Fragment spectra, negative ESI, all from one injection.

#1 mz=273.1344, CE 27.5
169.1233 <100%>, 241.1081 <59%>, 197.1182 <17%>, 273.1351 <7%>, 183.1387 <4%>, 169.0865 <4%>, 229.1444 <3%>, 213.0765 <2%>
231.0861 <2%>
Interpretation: Likely formula C13H22O6 ([M-H]-, ion C13H21O6-). (p = 0.98).
Peaks: 169.1233 C10H17O2-; 183.1387 C11H19O2- (loss of C2H2O4); 197.1182 C11H17O3- (loss of C2H4O3); 241.1081 C12H17O5- (loss of CH4O); 273.1351 C13H21O6- precursor

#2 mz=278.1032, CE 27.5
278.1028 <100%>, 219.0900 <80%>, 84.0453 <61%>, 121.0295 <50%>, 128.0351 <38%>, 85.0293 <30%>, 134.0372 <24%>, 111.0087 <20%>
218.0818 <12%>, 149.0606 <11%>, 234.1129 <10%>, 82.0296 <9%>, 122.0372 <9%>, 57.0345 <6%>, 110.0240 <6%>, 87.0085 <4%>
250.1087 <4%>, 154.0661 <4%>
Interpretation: The ion is C14H16NO5-. (p = 1.00).
Peaks: 57.0345 C3H5O-; 82.0296 C4H4NO-; 84.0453 C4H6NO-; 85.0293 C4H5O2-; 87.0085 C3H3O3-; 110.0240 C5H4NO2-; 111.0087 C5H3O3-; 121.0295 C7H5O2-; 122.0372 C7H6O2-•; 128.0351 C5H6NO3-; 134.0372 C8H6O2-•; 149.0606 C9H9O2-; 154.0661 C11H8N-; 218.0818 C12H12NO3- (loss of C2H4O2); 219.0900 C12H13NO3-•; 250.1087 C13H16NO4- (loss of CO); 278.1028 C14H16NO5- precursor

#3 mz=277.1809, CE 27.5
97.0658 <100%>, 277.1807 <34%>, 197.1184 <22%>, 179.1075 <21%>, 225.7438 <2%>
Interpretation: The ion is C17H25O3-. (p = 0.99).
Peaks: 97.0658 C6H9O-; 179.1075 C11H15O2- (loss of C6H10O); 197.1184 C11H17O3- (loss of C6H8); 277.1807 C17H25O3- precursor

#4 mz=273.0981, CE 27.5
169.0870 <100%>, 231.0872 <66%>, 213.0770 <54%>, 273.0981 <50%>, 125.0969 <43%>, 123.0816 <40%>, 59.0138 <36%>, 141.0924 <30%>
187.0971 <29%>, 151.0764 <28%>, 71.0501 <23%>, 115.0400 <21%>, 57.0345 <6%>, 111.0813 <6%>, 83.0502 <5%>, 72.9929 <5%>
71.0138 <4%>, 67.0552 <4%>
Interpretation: The ion is C12H17O7-. (p = 1.00).
Peaks: 57.0345 C3H5O-; 59.0138 C2H3O2-; 71.0138 C3H3O2-; 71.0501 C4H7O-; 72.9929 C2HO3-; 83.0502 C5H7O-; 111.0813 C7H11O-; 115.0400 C5H7O3-; 123.0816 C8H11O-; 125.0969 C8H13O-; 141.0924 C8H13O2-; 151.0764 C9H11O2-; 169.0870 C9H13O3-; 187.0971 C9H15O4- (loss of C3H2O3); 213.0770 C10H13O5- (loss of C2H4O2); 231.0872 C10H15O6- (loss of C2H2O); 273.0981 C12H17O7- precursor

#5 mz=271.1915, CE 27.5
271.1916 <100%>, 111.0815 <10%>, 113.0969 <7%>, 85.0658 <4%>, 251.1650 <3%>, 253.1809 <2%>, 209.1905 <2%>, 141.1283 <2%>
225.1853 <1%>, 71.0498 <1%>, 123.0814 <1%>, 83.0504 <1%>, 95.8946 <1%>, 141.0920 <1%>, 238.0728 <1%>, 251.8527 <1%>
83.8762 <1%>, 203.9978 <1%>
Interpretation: The ion is C15H27O4-. Likely class: Fatty Acyls. (p = 1.00).
Peaks: 71.0498 C4H7O-; 83.0504 C5H7O-; 85.0658 C5H9O-; 111.0815 C7H11O-; 113.0969 C7H13O-; 123.0814 C8H11O-; 141.0920 C8H13O2-; 141.1283 C9H17O-; 209.1905 C14H25O- (loss of CH2O3); 253.1809 C15H25O3- (loss of H2O); 271.1916 C15H27O4- precursor

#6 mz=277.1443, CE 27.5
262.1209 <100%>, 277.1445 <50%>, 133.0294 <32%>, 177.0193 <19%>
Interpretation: Likely formula C16H22O4 ([M-H]-, ion C16H21O4-). (p = 0.94).
Ranked candidates for C16H22O4 [M-H]-: hexyl (E)-3-(4-hydroxy-3-methoxyphenyl)prop-2-enoate, CCCCCCOC(=O)C=Cc1ccc(O)c(OC)c1: 41%; something else: 59%
Peaks: 133.0294 C8H5O2-; 177.0193 C9H5O4-; 262.1209 C15H18O4-•; 277.1445 C16H21O4- precursor

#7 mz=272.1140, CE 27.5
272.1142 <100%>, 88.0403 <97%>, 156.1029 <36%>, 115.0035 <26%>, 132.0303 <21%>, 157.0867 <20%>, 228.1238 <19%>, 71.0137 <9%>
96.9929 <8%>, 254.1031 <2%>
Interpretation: The ion is C12H18NO6-. Likely class: Carboxylic acids and derivatives. (p = 1.00).
Peaks: 71.0137 C3H3O2-; 88.0403 C3H6NO2-; 96.9929 C4HO3-; 115.0035 C4H3O4-; 132.0303 C4H6NO4-; 156.1029 C8H14NO2-; 157.0867 C8H13O3-; 228.1238 C11H18NO4- (loss of CO2); 272.1142 C12H18NO6- precursor

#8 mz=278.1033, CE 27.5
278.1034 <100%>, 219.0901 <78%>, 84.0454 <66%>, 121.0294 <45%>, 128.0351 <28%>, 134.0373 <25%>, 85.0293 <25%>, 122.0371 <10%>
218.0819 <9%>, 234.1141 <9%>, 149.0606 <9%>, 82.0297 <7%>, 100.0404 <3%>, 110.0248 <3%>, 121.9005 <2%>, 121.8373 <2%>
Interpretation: The ion is C14H16NO5-. (p = 1.00).
Peaks: 82.0297 C4H4NO-; 84.0454 C4H6NO-; 85.0293 C4H5O2-; 100.0404 C4H6NO2-; 110.0248 C5H4NO2-; 121.0294 C7H5O2-; 122.0371 C7H6O2-•; 128.0351 C5H6NO3-; 134.0373 C8H6O2-•; 149.0606 C9H9O2-; 218.0819 C12H12NO3- (loss of C2H4O2); 219.0901 C12H13NO3-•; 234.1141 C13H16NO3- (loss of CO2); 278.1034 C14H16NO5- precursor

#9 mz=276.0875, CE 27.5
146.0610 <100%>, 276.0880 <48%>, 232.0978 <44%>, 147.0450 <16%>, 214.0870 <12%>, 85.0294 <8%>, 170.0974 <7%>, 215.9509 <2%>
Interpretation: Likely formula C14H15NO5 ([M-H]-, ion C14H14NO5-). (p = 0.99).
Ranked candidates for C14H15NO5 [M-H]-: 2-[(4-ethenylbenzoyl)amino]pentanedioic acid, C=Cc1ccc(C(=O)NC(CCC(=O)O)C(=O)O)cc1: 8%; CC(C(=O)O)C(NC(=O)C=Cc1ccccc1)C(=O)O (in silico): 4%; 2-[[(E)-3-phenylprop-2-enoyl]amino]pentanedioic acid, O=C(O)CCC(NC(=O)C=Cc1ccccc1)C(=O)O: 3%; something else: 85%
Peaks: 85.0294 C4H5O2-; 146.0610 C9H8NO-; 147.0450 C9H7O2-; 170.0974 C12H12N-; 214.0870 C13H12NO2- (loss of CH2O3); 232.0978 C13H14NO3- (loss of CO2); 276.0880 C14H14NO5- precursor

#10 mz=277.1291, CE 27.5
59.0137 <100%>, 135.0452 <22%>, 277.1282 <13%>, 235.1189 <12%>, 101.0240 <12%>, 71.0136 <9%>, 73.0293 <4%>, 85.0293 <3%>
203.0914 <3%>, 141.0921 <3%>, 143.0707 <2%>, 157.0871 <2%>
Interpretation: Likely formula C12H22O7 ([M-H]-, ion C12H21O7-). (p = 0.93).
Peaks: 59.0137 C2H3O2-; 71.0136 C3H3O2-; 73.0293 C3H5O2-; 101.0240 C4H5O3-; 135.0452 C8H7O2-; 235.1189 C10H19O6- (loss of C2H2O); 277.1282 C12H21O7- precursor

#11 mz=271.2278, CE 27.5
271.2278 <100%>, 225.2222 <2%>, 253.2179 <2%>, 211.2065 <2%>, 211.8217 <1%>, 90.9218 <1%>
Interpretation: The ion is C16H31O3-. Likely class: Fatty Acyls. (p = 1.00).
Peaks: 211.2065 C14H27O- (loss of C2H4O2); 225.2222 C15H29O- (loss of CH2O2); 253.2179 C16H29O2- (loss of H2O); 271.2278 C16H31O3- precursor

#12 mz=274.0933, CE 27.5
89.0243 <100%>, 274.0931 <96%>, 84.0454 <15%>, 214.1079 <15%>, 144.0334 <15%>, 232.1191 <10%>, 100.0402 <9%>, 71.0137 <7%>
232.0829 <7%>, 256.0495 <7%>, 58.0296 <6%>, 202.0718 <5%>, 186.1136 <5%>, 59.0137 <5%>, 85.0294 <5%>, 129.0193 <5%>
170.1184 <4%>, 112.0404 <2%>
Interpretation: Likely formula C11H17NO7 ([M-H]-, ion C11H16NO7-). (p = 0.94).
Ranked candidates for C11H17NO7 [M-H]-: CC(O)=NC1C2OCC(O2)C(O)C1OC(C)C(=O)O: 43%; CC(=O)NC1C2COC(O2)C(O)C1OC(C)C(=O)O: 6%; something else: 51%
Peaks: 58.0296 C2H4NO-; 59.0137 C2H3O2-; 71.0137 C3H3O2-; 84.0454 C4H6NO-; 85.0294 C4H5O2-; 89.0243 C3H5O3-; 100.0402 C4H6NO2-; 129.0193 C5H5O4-; 186.1136 C9H16NO3- (loss of C2O4); 202.0718 C8H12NO5- (loss of C3H4O2); 232.0829 C9H14NO6- (loss of C2H2O); 274.0931 C11H16NO7- precursor

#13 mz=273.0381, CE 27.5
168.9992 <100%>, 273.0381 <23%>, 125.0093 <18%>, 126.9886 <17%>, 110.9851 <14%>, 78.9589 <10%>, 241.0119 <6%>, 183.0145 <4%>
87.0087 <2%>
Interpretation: Ion C7H14O9P-; neutral C7H15O9P, RDBE 1; structure open.
Peaks: 78.9589 O3P-; 110.9851 CH4O4P-; 125.0093 C2H5O6-; 241.0119 C6H10O8P- (loss of CH4O); 273.0381 C7H14O9P- precursor

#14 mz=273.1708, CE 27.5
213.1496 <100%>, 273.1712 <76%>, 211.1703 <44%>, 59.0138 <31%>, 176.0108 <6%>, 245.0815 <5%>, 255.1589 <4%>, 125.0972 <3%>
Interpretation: The ion is C14H25O5-. (p = 1.00).
Peaks: 59.0138 C2H3O2-; 211.1703 C13H23O2- (loss of CH2O3); 213.1496 C12H21O3- (loss of C2H4O2); 273.1712 C14H25O5- precursor

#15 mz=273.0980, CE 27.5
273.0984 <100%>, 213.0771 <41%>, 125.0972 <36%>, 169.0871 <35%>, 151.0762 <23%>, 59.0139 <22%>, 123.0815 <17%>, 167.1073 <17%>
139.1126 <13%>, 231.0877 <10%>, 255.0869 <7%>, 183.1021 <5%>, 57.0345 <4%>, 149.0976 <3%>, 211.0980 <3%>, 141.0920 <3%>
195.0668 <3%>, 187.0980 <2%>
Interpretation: The ion is C12H17O7-. (p = 1.00).
Peaks: 57.0345 C3H5O-; 59.0139 C2H3O2-; 123.0815 C8H11O-; 125.0972 C8H13O-; 139.1126 C9H15O-; 141.0920 C8H13O2-; 149.0976 C10H13O-; 151.0762 C9H11O2-; 167.1073 C10H15O2-; 169.0871 C9H13O3-; 183.1021 C10H15O3- (loss of C2H2O4); 187.0980 C9H15O4- (loss of C3H2O3); 195.0668 C10H11O4- (loss of C2H6O3); 211.0980 C11H15O4- (loss of CH2O3); 213.0771 C10H13O5- (loss of C2H4O2); 231.0877 C10H15O6- (loss of C2H2O); 255.0869 C12H15O6- (loss of H2O); 273.0984 C12H17O7- precursor

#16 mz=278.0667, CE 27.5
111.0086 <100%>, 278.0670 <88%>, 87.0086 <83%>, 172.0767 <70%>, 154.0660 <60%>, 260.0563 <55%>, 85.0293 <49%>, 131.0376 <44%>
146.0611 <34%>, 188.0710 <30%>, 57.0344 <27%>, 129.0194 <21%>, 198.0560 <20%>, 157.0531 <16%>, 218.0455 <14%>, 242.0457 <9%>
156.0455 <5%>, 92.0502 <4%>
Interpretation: The ion is C13H12NO6-. (p = 1.00).
Peaks: 57.0344 C3H5O-; 85.0293 C4H5O2-; 87.0086 C3H3O3-; 92.0502 C6H6N-; 111.0086 C5H3O3-; 129.0194 C5H5O4-; 131.0376 C8H5NO-•; 146.0611 C9H8NO-; 154.0660 C11H8N-; 156.0455 C10H6NO-; 157.0531 C10H7NO-•; 172.0767 C11H10NO-; 198.0560 C12H8NO2- (loss of CH4O4); 218.0455 C11H8NO4- (loss of C2H4O2); 242.0457 C13H8NO4- (loss of 2 H2O); 260.0563 C13H10NO5- (loss of H2O); 278.0670 C13H12NO6- precursor

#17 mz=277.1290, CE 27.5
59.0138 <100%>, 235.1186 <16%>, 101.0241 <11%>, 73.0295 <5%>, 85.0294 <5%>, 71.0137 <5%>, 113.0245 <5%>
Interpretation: Likely formula C12H22O7 ([M-H]-, ion C12H21O7-). (p = 0.96).
Peaks: 59.0138 C2H3O2-; 71.0137 C3H3O2-; 73.0295 C3H5O2-; 85.0294 C4H5O2-; 101.0241 C4H5O3-; 113.0245 C5H5O3-; 235.1186 C10H19O6- (loss of C2H2O)

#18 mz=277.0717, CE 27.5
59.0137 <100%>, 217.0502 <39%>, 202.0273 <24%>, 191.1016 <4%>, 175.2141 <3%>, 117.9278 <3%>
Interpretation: The ion is C14H13O6-. (p = 0.99).
Peaks: 59.0137 C2H3O2-; 202.0273 C11H6O4-•; 217.0502 C12H9O4- (loss of C2H4O2)

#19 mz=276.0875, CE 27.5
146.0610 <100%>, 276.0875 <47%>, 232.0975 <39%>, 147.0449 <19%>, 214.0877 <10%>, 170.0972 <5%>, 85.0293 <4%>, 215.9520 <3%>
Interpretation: Likely formula C14H15NO5 ([M-H]-, ion C14H14NO5-). (p = 0.99).
Ranked candidates for C14H15NO5 [M-H]-: 2-[(4-ethenylbenzoyl)amino]pentanedioic acid, C=Cc1ccc(C(=O)NC(CCC(=O)O)C(=O)O)cc1: 8%; CC(C(=O)O)C(NC(=O)C=Cc1ccccc1)C(=O)O (in silico): 4%; 2-[[(E)-3-phenylprop-2-enoyl]amino]pentanedioic acid, O=C(O)CCC(NC(=O)C=Cc1ccccc1)C(=O)O: 3%; something else: 85%
Peaks: 146.0610 C9H8NO-; 147.0449 C9H7O2-; 170.0972 C12H12N-; 214.0877 C13H12NO2- (loss of CH2O3); 232.0975 C13H14NO3- (loss of CO2); 276.0875 C14H14NO5- precursor

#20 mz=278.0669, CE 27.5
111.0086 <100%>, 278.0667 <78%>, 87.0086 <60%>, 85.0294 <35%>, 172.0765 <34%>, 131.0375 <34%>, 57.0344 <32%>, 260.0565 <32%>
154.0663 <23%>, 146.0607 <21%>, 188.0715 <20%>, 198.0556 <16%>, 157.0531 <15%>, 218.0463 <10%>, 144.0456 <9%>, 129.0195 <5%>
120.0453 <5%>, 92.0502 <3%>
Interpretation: Likely formula C13H13NO6 ([M-H]-, ion C13H12NO6-). (p = 0.99).
Peaks: 57.0344 C3H5O-; 85.0294 C4H5O2-; 87.0086 C3H3O3-; 111.0086 C5H3O3-; 120.0453 C7H6NO-; 129.0195 C5H5O4-; 131.0375 C8H5NO-•; 144.0456 C9H6NO-; 146.0607 C9H8NO-; 154.0663 C11H8N-; 157.0531 C10H7NO-•; 172.0765 C11H10NO-; 188.0715 C11H10NO2- (loss of C2H2O4); 198.0556 C12H8NO2- (loss of CH4O4); 218.0463 C11H8NO4- (loss of C2H4O2); 260.0565 C13H10NO5- (loss of H2O); 278.0667 C13H12NO6- precursor

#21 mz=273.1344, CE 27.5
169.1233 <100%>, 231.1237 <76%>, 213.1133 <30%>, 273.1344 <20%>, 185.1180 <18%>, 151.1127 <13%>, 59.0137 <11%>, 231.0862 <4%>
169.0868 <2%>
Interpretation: The ion is C13H21O6-. (p = 1.00).
Peaks: 59.0137 C2H3O2-; 151.1127 C10H15O-; 169.1233 C10H17O2-; 185.1180 C10H17O3- (loss of C3H4O3); 213.1133 C11H17O4- (loss of C2H4O2); 231.1237 C11H19O5- (loss of C2H2O); 273.1344 C13H21O6- precursor

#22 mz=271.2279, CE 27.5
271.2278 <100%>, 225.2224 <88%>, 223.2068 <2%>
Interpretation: The ion is C16H31O3-. (p = 1.00).
Peaks: 225.2224 C15H29O- (loss of CH2O2); 271.2278 C16H31O3- precursor

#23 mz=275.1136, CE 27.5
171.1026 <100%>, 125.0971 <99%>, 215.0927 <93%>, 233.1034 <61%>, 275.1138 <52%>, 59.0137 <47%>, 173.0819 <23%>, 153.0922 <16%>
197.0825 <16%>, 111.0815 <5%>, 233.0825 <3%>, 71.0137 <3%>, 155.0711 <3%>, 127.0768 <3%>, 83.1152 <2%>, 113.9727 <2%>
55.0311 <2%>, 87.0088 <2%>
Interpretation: The ion is C12H19O7-. (p = 1.00).
Peaks: 59.0137 C2H3O2-; 111.0815 C7H11O-; 125.0971 C8H13O-; 153.0922 C9H13O2-; 171.1026 C9H15O3-; 173.0819 C8H13O4-; 197.0825 C10H13O4- (loss of C2H6O3); 215.0927 C10H15O5- (loss of C2H4O2); 233.1034 C10H17O6- (loss of C2H2O); 275.1138 C12H19O7- precursor

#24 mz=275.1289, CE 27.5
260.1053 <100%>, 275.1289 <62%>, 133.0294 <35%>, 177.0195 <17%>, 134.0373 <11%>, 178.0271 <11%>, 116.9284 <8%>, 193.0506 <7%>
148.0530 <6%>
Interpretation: Likely formula C16H20O4 ([M-H]-, ion C16H19O4-). (p = 0.99).
Ranked candidates for C16H20O4 [M-H]-: cyclohexyl (E)-3-(4-hydroxy-3-methoxyphenyl)prop-2-enoate, COc1cc(C=CC(=O)OC2CCCCC2)ccc1O: 10%; hex-3-enyl 3-(4-hydroxy-3-methoxyphenyl)prop-2-enoate, CCC=CCCOC(=O)C=Cc1ccc(O)c(OC)c1: 6%; something else: 84%
Peaks: 133.0294 C8H5O2-; 134.0373 C8H6O2-•; 177.0195 C9H5O4- (loss of C7H14); 178.0271 C9H6O4-•; 193.0506 C10H9O4- (loss of C6H10); 260.1053 C15H16O4-•; 275.1289 C16H19O4- precursor

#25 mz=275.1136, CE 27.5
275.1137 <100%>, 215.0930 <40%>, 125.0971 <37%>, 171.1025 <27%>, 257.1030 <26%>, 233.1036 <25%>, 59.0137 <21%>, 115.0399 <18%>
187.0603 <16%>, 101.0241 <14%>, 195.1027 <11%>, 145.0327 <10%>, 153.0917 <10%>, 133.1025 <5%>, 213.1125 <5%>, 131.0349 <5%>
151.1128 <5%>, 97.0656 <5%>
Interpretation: The ion is C12H19O7-. (p = 0.99).
Peaks: 59.0137 C2H3O2-; 97.0656 C6H9O-; 101.0241 C4H5O3-; 115.0399 C5H7O3-; 125.0971 C8H13O-; 131.0349 C5H7O4-; 133.1025 C10H13-; 151.1128 C10H15O-; 153.0917 C9H13O2-; 171.1025 C9H15O3-; 195.1027 C11H15O3- (loss of CH4O4); 215.0930 C10H15O5- (loss of C2H4O2); 233.1036 C10H17O6- (loss of C2H2O); 257.1030 C12H17O6- (loss of H2O); 275.1137 C12H19O7- precursor

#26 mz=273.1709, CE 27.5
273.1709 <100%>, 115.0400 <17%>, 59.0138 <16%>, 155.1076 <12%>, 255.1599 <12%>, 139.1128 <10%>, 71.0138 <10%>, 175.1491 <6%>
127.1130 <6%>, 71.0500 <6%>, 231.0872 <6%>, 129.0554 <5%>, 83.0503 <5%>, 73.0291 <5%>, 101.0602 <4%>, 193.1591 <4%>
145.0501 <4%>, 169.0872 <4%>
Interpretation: Likely formula C14H26O5 ([M-H]-, ion C14H25O5-). (p = 0.97).
Peaks: 59.0138 C2H3O2-; 71.0138 C3H3O2-; 71.0500 C4H7O-; 73.0291 C3H5O2-; 83.0503 C5H7O-; 101.0602 C5H9O2-; 115.0400 C5H7O3-; 127.1130 C8H15O-; 129.0554 C6H9O3-; 139.1128 C9H15O-; 145.0501 C6H9O4-; 155.1076 C9H15O2-; 169.0872 C9H13O3-; 175.1491 C13H19- (loss of CH6O5); 255.1599 C14H23O4- (loss of H2O); 273.1709 C14H25O5- precursor

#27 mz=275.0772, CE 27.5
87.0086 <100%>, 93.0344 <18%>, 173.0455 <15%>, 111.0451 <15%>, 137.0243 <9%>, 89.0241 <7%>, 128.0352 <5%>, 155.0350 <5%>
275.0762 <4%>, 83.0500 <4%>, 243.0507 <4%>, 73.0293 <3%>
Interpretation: Likely formula C11H16O8 ([M-H]-, ion C11H15O8-). (p = 0.79).
Ranked candidates for C11H16O8 [M-H]-: C=C(OC1CC(O)(C(=O)OC)CC(O)C1O)C(=O)O (in silico): 12%; CC(=O)OC1CC(O)(C(=O)O)CC(O)C1OC(C)=O (in silico): 10%; something else: 78%
Peaks: 87.0086 C3H3O3-; 89.0241 C3H5O3-; 93.0344 C6H5O-; 111.0451 C6H7O2-; 137.0243 C7H5O3-; 155.0350 C7H7O4-; 173.0455 C7H9O5-; 275.0762 C11H15O8- precursor

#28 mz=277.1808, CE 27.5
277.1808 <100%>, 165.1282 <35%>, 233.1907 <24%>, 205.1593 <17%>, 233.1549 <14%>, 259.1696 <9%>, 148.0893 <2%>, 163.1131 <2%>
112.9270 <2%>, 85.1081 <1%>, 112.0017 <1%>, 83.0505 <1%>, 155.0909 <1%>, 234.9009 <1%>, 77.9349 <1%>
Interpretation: The ion is C17H25O3-. (p = 1.00).
Peaks: 83.0505 C5H7O-; 163.1131 C11H15O-; 165.1282 C11H17O-; 205.1593 C14H21O- (loss of C3H4O2); 233.1549 C15H21O2- (loss of C2H4O); 233.1907 C16H25O- (loss of CO2); 277.1808 C17H25O3- precursor

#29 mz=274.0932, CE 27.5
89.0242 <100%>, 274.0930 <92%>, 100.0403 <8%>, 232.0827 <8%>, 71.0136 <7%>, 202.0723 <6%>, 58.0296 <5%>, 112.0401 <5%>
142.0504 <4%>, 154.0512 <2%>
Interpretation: Likely formula C11H17NO7 ([M-H]-, ion C11H16NO7-). (p = 0.99).
Ranked candidates for C11H17NO7 [M-H]-: CC(O)=NC1C2OCC(O2)C(O)C1OC(C)C(=O)O: 43%; CC(=O)NC1C2COC(O2)C(O)C1OC(C)C(=O)O: 6%; something else: 51%
Peaks: 58.0296 C2H4NO-; 71.0136 C3H3O2-; 89.0242 C3H5O3-; 100.0403 C4H6NO2-; 112.0401 C5H6NO2-; 142.0504 C6H8NO3-; 202.0723 C8H12NO5- (loss of C3H4O2); 232.0827 C9H14NO6- (loss of C2H2O); 274.0930 C11H16NO7- precursor

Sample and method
Study organism: Selaginella moellendorffii
MS platform: Q Exactive
Title: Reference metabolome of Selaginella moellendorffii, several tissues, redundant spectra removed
